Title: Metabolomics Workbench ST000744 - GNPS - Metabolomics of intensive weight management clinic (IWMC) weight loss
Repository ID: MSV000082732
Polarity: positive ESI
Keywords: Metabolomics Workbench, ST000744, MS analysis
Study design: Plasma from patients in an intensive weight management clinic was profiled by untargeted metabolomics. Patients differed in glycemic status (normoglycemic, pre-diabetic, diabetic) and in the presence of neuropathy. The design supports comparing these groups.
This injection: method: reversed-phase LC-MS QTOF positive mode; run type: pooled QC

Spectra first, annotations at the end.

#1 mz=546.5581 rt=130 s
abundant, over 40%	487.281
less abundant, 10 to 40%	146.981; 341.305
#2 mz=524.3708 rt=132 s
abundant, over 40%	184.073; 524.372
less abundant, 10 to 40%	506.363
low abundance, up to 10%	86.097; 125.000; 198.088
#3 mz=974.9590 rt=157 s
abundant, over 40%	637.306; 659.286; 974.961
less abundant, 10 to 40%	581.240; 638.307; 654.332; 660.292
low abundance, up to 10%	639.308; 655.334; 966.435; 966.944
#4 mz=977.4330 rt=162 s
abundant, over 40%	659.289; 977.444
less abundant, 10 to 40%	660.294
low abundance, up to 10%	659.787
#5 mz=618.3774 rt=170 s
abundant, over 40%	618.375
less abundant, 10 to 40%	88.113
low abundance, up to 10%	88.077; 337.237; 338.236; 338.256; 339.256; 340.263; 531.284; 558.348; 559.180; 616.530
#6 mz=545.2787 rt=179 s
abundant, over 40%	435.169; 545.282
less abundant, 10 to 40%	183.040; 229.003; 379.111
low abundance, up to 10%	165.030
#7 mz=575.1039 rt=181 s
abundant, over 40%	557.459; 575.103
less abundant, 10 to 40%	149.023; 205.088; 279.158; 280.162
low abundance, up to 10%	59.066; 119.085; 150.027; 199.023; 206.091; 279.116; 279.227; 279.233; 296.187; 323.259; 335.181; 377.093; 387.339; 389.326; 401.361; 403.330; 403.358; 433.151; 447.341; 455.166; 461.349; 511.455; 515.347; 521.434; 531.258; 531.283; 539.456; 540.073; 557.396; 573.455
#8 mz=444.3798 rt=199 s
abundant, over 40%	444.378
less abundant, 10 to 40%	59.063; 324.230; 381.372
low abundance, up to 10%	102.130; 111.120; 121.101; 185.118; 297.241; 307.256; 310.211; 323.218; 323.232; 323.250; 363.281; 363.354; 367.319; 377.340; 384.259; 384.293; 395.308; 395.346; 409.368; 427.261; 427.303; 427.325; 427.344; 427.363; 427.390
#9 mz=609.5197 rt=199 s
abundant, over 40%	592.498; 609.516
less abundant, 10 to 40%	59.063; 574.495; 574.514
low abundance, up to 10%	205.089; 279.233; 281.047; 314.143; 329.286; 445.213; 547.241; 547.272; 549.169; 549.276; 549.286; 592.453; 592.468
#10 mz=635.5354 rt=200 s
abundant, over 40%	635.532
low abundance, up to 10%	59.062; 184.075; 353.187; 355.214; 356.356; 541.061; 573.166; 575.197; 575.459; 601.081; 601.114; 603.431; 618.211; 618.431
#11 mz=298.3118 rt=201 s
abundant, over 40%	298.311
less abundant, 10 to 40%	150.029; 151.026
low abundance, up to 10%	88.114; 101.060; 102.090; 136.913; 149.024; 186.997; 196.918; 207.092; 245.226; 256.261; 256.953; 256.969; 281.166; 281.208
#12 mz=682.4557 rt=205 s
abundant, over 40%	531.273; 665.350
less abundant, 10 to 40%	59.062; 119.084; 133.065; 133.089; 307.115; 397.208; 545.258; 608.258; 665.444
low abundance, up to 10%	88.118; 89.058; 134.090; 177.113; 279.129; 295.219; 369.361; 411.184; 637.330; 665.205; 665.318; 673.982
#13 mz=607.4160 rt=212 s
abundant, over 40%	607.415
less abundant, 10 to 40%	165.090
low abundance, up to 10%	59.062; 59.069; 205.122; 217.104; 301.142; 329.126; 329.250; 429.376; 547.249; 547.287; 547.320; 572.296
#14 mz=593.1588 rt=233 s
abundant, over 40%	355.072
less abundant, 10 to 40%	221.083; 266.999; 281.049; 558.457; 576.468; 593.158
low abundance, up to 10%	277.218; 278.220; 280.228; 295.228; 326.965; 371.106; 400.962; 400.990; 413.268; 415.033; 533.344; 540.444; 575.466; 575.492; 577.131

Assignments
1 (546.5581): Not annotated.
2 (524.3708): Main product ions: 506.363 C26H53NO6P+, 184.073 C5H15NO4P+, 86.097 C5H12N+. LPC 18:0, C26H54NO7P, [M+H]+ (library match). Belongs to lysophosphatidylcholine.
3 (974.9590): Unknown.
4 (977.4330): No confident match or formula.
5 (618.3774): No annotation.
6 (545.2787): Unassigned.
7 (575.1039): Unknown.
8 (444.3798): Unknown.
9 (609.5197): Unknown.
10 (635.5354): No confident match or formula.
11 (298.3118): Not annotated.
12 (682.4557): Not annotated.
13 (607.4160): Unassigned.
14 (593.1588): Unknown.
